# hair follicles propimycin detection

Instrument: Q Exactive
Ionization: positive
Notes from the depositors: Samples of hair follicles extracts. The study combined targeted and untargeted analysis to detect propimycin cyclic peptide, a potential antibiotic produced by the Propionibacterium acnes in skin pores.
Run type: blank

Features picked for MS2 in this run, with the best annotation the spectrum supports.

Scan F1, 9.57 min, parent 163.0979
122.071 (1000) C6H8N3+ | 163.098 (799) precursor | 136.087 (464) C7H10N3+ | 81.045 (433) C4H5N2+ | 82.053 (431) | 123.079 (383) | 140.082 (220) | 83.060 (110) C4H7N2+ | 95.060 (107) C5H7N2+ | 80.037 (91) | 124.088 (85) C6H10N3+ | 97.076 (85) C5H9N2+ | 121.063 (82) | 98.071 (59) C4H8N3+ | 137.091 (41).
-> Ion formula C8H11N4+; adduct and structure open. Confidence 1.00.

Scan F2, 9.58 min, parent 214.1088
173.082 (1000) C9H9N4+ | 174.090 (547) | 132.056 (458) C7H6N3+ | 133.064 (239) | 214.109 (199) precursor | 175.098 (152) C9H11N4+ | 134.071 (140) C7H8N3+ | 150.103 (100) | 91.029 (96) C5H3N2+ | 92.037 (88) | 200.093 (63) C10H10N5+ | 176.106 (60) | 122.071 (59) C6H8N3+ | 146.071 (55) C8H8N3+ | 188.107 (54) | 97.076 (53) C5H9N2+ | 81.045 (53) C4H5N2+ | 187.098 (50) C10H11N4+ | 147.066 (47) C7H7N4+ | 159.067 (46) C8H7N4+ | 107.060 (42) C6H7N2+.
-> Ion formula C11H12N5+; adduct and structure open. Confidence 0.96.

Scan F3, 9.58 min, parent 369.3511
369.352 (1000) precursor | 147.117 (675) C11H15+ | 161.132 (509) C12H17+ | 95.086 (456) C7H11+ | 109.101 (448) C8H13+ | 135.117 (385) C10H15+ | 81.070 (362) C6H9+ | 175.151 (246) | 149.134 (207) C11H17+ | 133.103 (204) C10H13+ | 123.118 (190) C9H15+ | 97.102 (187) C7H13+ | 105.071 (174) C8H9+ | 189.166 (169) | 107.086 (153) C8H11+ | 83.086 (128) C6H11+ | 93.070 (89) C7H9+ | 119.086 (87) C9H11+ | 243.212 (86) C18H27+ | 121.102 (85) C9H13+ | 163.149 (82) C12H19+ | 215.181 (76) C16H23+ | 137.134 (75) C10H17+ | 233.230 (72) | 201.167 (68) | 203.183 (64) | 259.245 (62) | 229.198 (61).
-> Ion formula C27H45+; adduct and structure open. Likely class: Steroids and steroid derivatives. Confidence 1.00.

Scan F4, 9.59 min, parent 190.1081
149.082 (1000) C7H9N4+ | 148.087 (148) C8H10N3+ | 107.060 (146) C6H7N2+ | 80.050 (132) C5H6N+ | 124.087 (116) C6H10N3+ | 108.056 (90) C5H6N3+ | 190.107 (68) precursor | 150.086 (55).
-> Ion formula C9H12N5+; adduct and structure open. Confidence 0.99.

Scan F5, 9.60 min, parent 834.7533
563.503 (1000) C36H67O4+ | 95.086 (598) C7H11+ | 535.472 (598) C34H63O4+ | 81.070 (507) C6H9+ | 121.101 (435) C9H13+ | 564.507 (432) | 83.086 (402) C6H11+ | 109.101 (374) C8H13+ | 549.487 (333) C35H65O4+ | 97.101 (328) C7H13+ | 575.503 (326) C37H67O4+ | 135.117 (315) C10H15+ | 561.488 (278) C36H65O4+ | 577.518 (226) C37H69O4+ | 123.117 (201) C9H15+ | 111.081 (190) C7H11O+ | 536.475 (182) | 85.101 (168) C6H13+ | 93.070 (161) C7H9+ | 299.258 (157) C18H35O3+ | 550.491 (155) | 149.133 (148) C11H17+ | 576.504 (144) | 547.471 (143) C35H63O4+ | 137.133 (122) C10H17+ | 111.117 (116) C8H15+ | 562.491 (108) | 339.290 (106) C21H39O3+.
-> [M+NH4]+ of TG 49:2, C52H96O6 (rule-based lipid annotation).

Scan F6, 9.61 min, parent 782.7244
509.456 (1000) C32H61O4+ | 537.486 (898) C34H65O4+ | 523.471 (848) C33H63O4+ | 95.086 (745) C7H11+ | 85.101 (460) C6H13+ | 109.101 (430) C8H13+ | 81.070 (421) C6H9+ | 510.460 (374) | 524.473 (346) | 538.492 (344) | 83.086 (224) C6H11+ | 495.450 (202) | 225.225 (189) | 123.118 (176) C9H15+ | 211.207 (128) C14H27O+ | 97.102 (103) C7H13+ | 551.510 (99) C35H67O4+ | 782.722 (76) precursor | 239.239 (72) C16H31O+ | 111.117 (71) C8H15+ | 137.134 (67) C10H17+ | 447.350 (57) | 539.508 (54) C34H67O4+ | 447.099 (53) | 539.049 (50) | 139.109 (49) | 493.138 (49) | 128.156 (42).
-> Ion formula C48H96NO6+; adduct and structure open. Confidence 1.00.

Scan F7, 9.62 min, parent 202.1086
161.082 (1000) C8H9N4+ | 202.109 (170) precursor | 120.056 (168) C6H6N3+ | 179.093 (117) | 162.087 (109) | 93.045 (54) C5H5N2+ | 79.029 (40) C4H3N2+.
-> Ion formula C10H12N5+; adduct and structure open. Confidence 0.99.

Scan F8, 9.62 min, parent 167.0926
125.082 (1000) C5H9N4+ | 167.092 (129) precursor | 124.087 (107) C6H10N3+ | 126.086 (64).
-> C7H11N4O+; most likely C7H10N4O as [M+H]+. No structure assigned. Confidence 0.95.
Structure candidates for C7H10N4O [M+H]+, most likely first: CC(=O)Nc1nc(C)nc(C)n1 (in silico) (6%); CC(=O)Nc1nnc(C)c(C)n1 (in silico) (5%); N-[6-(methylamino)pyrimidin-4-yl]acetamide, CNc1cc(NC(C)=O)ncn1 (4%); something else (85%)

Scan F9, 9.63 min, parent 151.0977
110.071 (1000) C5H8N3+ | 111.079 (961) | 151.098 (732) precursor | 109.076 (258) C6H9N2+ | 112.087 (245) C5H10N3+ | 122.071 (238) C6H8N3+ | 83.060 (226) C4H7N2+ | 124.087 (220) C6H10N3+ | 111.091 (169) C6H11N2+ | 97.076 (167) C5H9N2+ | 134.071 (156) C7H8N3+ | 95.060 (128) C5H7N2+ | 111.055 (120) | 109.065 (100) | 136.087 (98) | 88.004 (87) | 107.060 (77) C6H7N2+ | 81.045 (74) C4H5N2+ | 108.056 (72) C5H6N3+ | 84.056 (69) C3H6N3+ | 93.045 (69) C5H5N2+ | 97.010 (61) | 82.065 (60) C5H8N+ | 82.053 (56) | 135.092 (54) | 141.053 (45).
-> Ion formula C7H11N4+; adduct and structure open. Confidence 0.99.

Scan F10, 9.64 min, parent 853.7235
853.725 (1000) precursor | 95.086 (119) C7H11+ | 81.070 (106) C6H9+ | 121.103 (65) C9H13+ | 597.495 (63) | 97.102 (63) C7H13+ | 83.086 (62) C6H11+ | 109.103 (62) C8H13+ | 571.481 (61) | 184.075 (33) | 577.533 (29) C39H70NaO+ | 93.071 (29) C7H9+ | 599.509 (28) C39H67O4+ | 135.118 (26) C10H15+ | 447.352 (26) C28H47O4+ | 572.484 (23) | 549.492 (22) | 550.498 (22) | 111.082 (22) C7H11O+ | 85.102 (20) C6H13+ | 787.695 (19) | 589.756 (18) | 467.787 (16) | 142.187 (16) | 346.912 (15) | 352.985 (15) | 108.033 (13).
-> Ion formula probably C53H98NaO6+.

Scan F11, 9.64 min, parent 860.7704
95.086 (1000) C7H11+ | 81.070 (940) C6H9+ | 121.101 (687) C9H13+ | 83.086 (585) C6H11+ | 589.518 (557) C38H69O4+ | 109.101 (534) C8H13+ | 135.117 (504) C10H15+ | 561.489 (461) C36H65O4+ | 97.101 (453) C7H13+ | 575.505 (410) C37H67O4+ | 93.070 (318) C7H9+ | 563.501 (312) C36H67O4+ | 590.522 (297) | 123.117 (296) C9H15+ | 107.085 (249) C8H11+ | 603.545 (199) | 137.134 (192) C10H17+ | 564.519 (192) | 111.081 (190) C7H11O+ | 576.519 (183) C33H70NO6+ | 339.295 (178) | 562.504 (178) C32H68NO6+ | 111.118 (175) C8H15+ | 79.055 (165) C6H7+ | 601.530 (164) | 149.134 (161) | 85.102 (158) C6H13+ | 447.352 (111) C28H47O4+.
-> [M+NH4]+ of TG 51:3, C54H98O6 (rule-based lipid annotation).

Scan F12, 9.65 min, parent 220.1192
179.093 (1000) C8H11N4O+ | 137.082 (711) C6H9N4+ | 178.109 (467) C8H12N5+ | 220.123 (210) | 161.084 (204) | 112.087 (197) C5H10N3+ | 110.071 (196) C5H8N3+ | 136.087 (192) C7H10N3+ | 122.071 (167) C6H8N3+ | 124.087 (152) C6H10N3+ | 177.114 (134) | 180.099 (124) | 95.061 (116) C5H7N2+ | 134.073 (113) | 138.104 (112) | 151.100 (111) | 97.077 (96) C5H9N2+ | 179.132 (92) | 83.061 (90) C4H7N2+ | 175.100 (85) | 163.100 (84) | 120.057 (84) C6H6N3+ | 98.072 (83) C4H8N3+ | 111.093 (82) C6H11N2+ | 109.077 (78) C6H9N2+ | 96.056 (62) C4H6N3+ | 202.110 (61) C10H12N5+ | 149.083 (59) C7H9N4+.
-> Ion formula C10H14N5O+; adduct and structure open. Confidence 0.99.

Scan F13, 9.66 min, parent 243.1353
202.109 (1000) C10H12N5+ | 161.082 (857) C8H9N4+ | 220.119 (750) | 179.093 (316) | 243.136 (253) precursor | 203.113 (136) | 120.056 (132) C6H6N3+ | 221.123 (96) | 162.088 (74) | 163.098 (47) C8H11N4+ | 136.089 (43) C7H10N3+ | 134.073 (42) C7H8N3+.
-> Ion formula C12H15N6+; adduct and structure open. This ion alone may not settle the call. Confidence 0.97.

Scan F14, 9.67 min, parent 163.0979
122.071 (1000) C6H8N3+ | 163.098 (846) precursor | 136.087 (476) C7H10N3+ | 82.053 (438) | 81.045 (423) C4H5N2+ | 123.079 (391) | 140.082 (225) | 83.060 (109) C4H7N2+ | 95.060 (105) C5H7N2+ | 121.063 (90) | 97.076 (85) C5H9N2+ | 80.037 (82) | 124.088 (76) C6H10N3+ | 98.071 (52) C4H8N3+ | 121.076 (45) C7H9N2+.
-> Ion formula C8H11N4+; adduct and structure open. Confidence 1.00.

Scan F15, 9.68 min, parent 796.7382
523.472 (1000) C33H63O4+ | 537.487 (923) C34H65O4+ | 95.085 (905) C7H11+ | 109.101 (592) C8H13+ | 551.501 (529) C35H67O4+ | 81.070 (481) C6H9+ | 538.492 (427) | 83.086 (403) C6H11+ | 524.476 (393) | 85.101 (382) C6H13+ | 509.456 (357) C32H61O4+ | 123.117 (308) C9H15+ | 97.101 (282) C7H13+ | 552.501 (222) C34H66NO4+ | 510.470 (170) | 565.529 (144) | 111.118 (135) C8H15+ | 137.134 (108) C10H17+ | 566.530 (61) | 211.208 (59) C14H27O+ | 447.352 (55) | 239.241 (55) | 96.090 (51) | 525.482 (50) | 495.450 (46) | 496.450 (44) | 124.121 (42) | 550.498 (41).
-> Ion formula C49H98NO6+; adduct and structure open. Confidence 0.99.

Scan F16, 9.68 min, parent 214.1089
173.082 (1000) C9H9N4+ | 174.090 (653) | 132.056 (452) C7H6N3+ | 133.064 (231) | 214.109 (220) precursor | 134.071 (187) C7H8N3+ | 175.098 (163) C9H11N4+ | 91.029 (112) C5H3N2+ | 92.037 (104) | 150.103 (99) | 122.071 (65) C6H8N3+ | 187.099 (63) C10H11N4+ | 159.067 (60) C8H7N4+ | 200.093 (60) C10H10N5+ | 176.106 (59) | 81.045 (56) C4H5N2+ | 146.073 (56) C8H8N3+ | 107.060 (53) C6H7N2+ | 97.076 (50) C5H9N2+ | 188.108 (46) | 147.068 (46) C7H7N4+ | 148.089 (43) C8H10N3+ | 93.045 (40) C5H5N2+.
-> Ion formula C11H12N5+; adduct and structure open. Confidence 0.96.

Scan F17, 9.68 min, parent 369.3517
369.352 (1000) precursor | 147.117 (757) C11H15+ | 161.132 (667) C12H17+ | 95.085 (556) C7H11+ | 109.101 (533) C8H13+ | 135.117 (517) C10H15+ | 81.071 (422) C6H9+ | 133.103 (238) C10H13+ | 83.086 (231) C6H11+ | 123.118 (229) C9H15+ | 215.182 (213) | 121.102 (211) C9H13+ | 107.087 (209) C8H11+ | 149.134 (200) C11H17+ | 163.149 (123) C12H19+ | 111.118 (120) C8H15+ | 97.102 (116) C7H13+ | 189.165 (113) C14H21+ | 119.086 (112) C9H11+ | 105.070 (106) C8H9+ | 259.244 (101) C19H31+ | 175.149 (89) C13H19+ | 201.165 (85) C15H21+ | 243.214 (85) | 233.228 (84) C17H29+ | 217.199 (83) | 162.137 (79) | 93.070 (78) C7H9+.
-> Ion formula C27H45+; adduct and structure open. Likely class: Steroids and steroid derivatives. Confidence 1.00.

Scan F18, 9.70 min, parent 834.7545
563.503 (1000) C36H67O4+ | 95.086 (655) C7H11+ | 535.472 (611) C34H63O4+ | 81.070 (568) C6H9+ | 564.507 (460) | 121.101 (434) C9H13+ | 83.086 (426) C6H11+ | 97.101 (373) C7H13+ | 135.117 (369) C10H15+ | 549.487 (333) C35H65O4+ | 575.505 (326) C37H67O4+ | 109.101 (304) C8H13+ | 561.488 (301) C36H65O4+ | 536.474 (258) | 577.518 (241) C37H69O4+ | 123.117 (203) C9H15+ | 85.101 (193) C6H13+ | 93.070 (182) C7H9+ | 111.080 (179) C7H11O+ | 576.507 (159) | 550.490 (156) | 537.485 (149) C34H65O4+ | 299.263 (145) | 237.221 (138) C16H29O+ | 107.086 (138) C8H11+ | 339.290 (131) C21H39O3+ | 149.132 (125) C11H17+ | 313.272 (124) C19H37O3+.
-> [M+NH4]+ of TG 49:2, C52H96O6 (rule-based lipid annotation). Only the total of carbons and double bonds is known.

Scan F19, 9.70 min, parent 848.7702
577.519 (1000) C37H69O4+ | 549.487 (796) C35H65O4+ | 95.086 (746) C7H11+ | 81.070 (667) C6H9+ | 83.086 (513) C6H11+ | 575.504 (493) C37H67O4+ | 121.101 (479) C9H13+ | 578.524 (451) | 97.101 (451) C7H13+ | 109.101 (401) C8H13+ | 135.117 (368) C10H15+ | 550.491 (330) | 576.507 (247) | 93.070 (237) C7H9+ | 123.117 (234) C9H15+ | 313.273 (233) C19H37O3+ | 111.081 (215) C7H11O+ | 85.101 (206) C6H13+ | 265.253 (156) C18H33O+ | 149.133 (147) C11H17+ | 219.211 (142) C16H27+ | 339.290 (142) C21H39O3+ | 237.221 (134) C16H29O+ | 79.054 (130) C6H7+ | 107.085 (128) C8H11+ | 137.132 (118) C10H17+ | 111.118 (112) C8H15+ | 239.241 (112).
-> Lipid: TG 50:2 (C53H98O6, [M+NH4]+).

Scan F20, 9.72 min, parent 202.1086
161.082 (1000) C8H9N4+ | 202.109 (172) precursor | 120.056 (159) C6H6N3+ | 179.093 (111) | 162.087 (101) | 93.045 (51) C5H5N2+ | 79.029 (42) C4H3N2+.
-> Ion formula C10H12N5+; adduct and structure open. Confidence 0.99.

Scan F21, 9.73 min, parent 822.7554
551.503 (1000) C35H67O4+ | 95.086 (897) C7H11+ | 549.488 (853) C35H65O4+ | 81.070 (659) C6H9+ | 109.101 (502) C8H13+ | 550.491 (429) | 552.505 (429) | 563.503 (428) C36H67O4+ | 97.101 (391) C7H13+ | 83.086 (360) C6H11+ | 123.117 (331) C9H15+ | 85.101 (319) C6H13+ | 535.472 (301) C34H63O4+ | 121.101 (283) C9H13+ | 313.274 (275) C19H37O3+ | 523.473 (246) C33H63O4+ | 135.117 (238) C10H15+ | 577.518 (207) C37H69O4+ | 537.488 (186) C34H65O4+ | 111.118 (146) C8H15+ | 564.519 (144) | 447.355 (143) | 111.082 (126) C7H11O+ | 137.134 (126) C10H17+ | 536.485 (125) | 149.134 (121) C11H17+ | 299.262 (113) | 524.484 (109).
-> Ion formula C51H100NO6+; adduct and structure open. Confidence 1.00.

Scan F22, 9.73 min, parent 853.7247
853.725 (1000) precursor | 95.086 (107) C7H11+ | 81.071 (100) C6H9+ | 121.103 (77) C9H13+ | 83.086 (42) C6H11+ | 571.476 (37) | 135.118 (35) C10H15+ | 97.102 (34) C7H13+ | 109.102 (32) C8H13+ | 577.532 (32) C39H70NaO+ | 599.508 (31) | 575.509 (28) C37H67O4+ | 549.489 (28) | 787.690 (25) | 184.075 (25) | 111.962 (20) | 289.293 (19) | 158.035 (18) | 483.549 (18) | 164.124 (18) | 137.133 (18) C10H17+ | 79.055 (16) C6H7+.
-> Ion formula probably C53H98NaO6+.
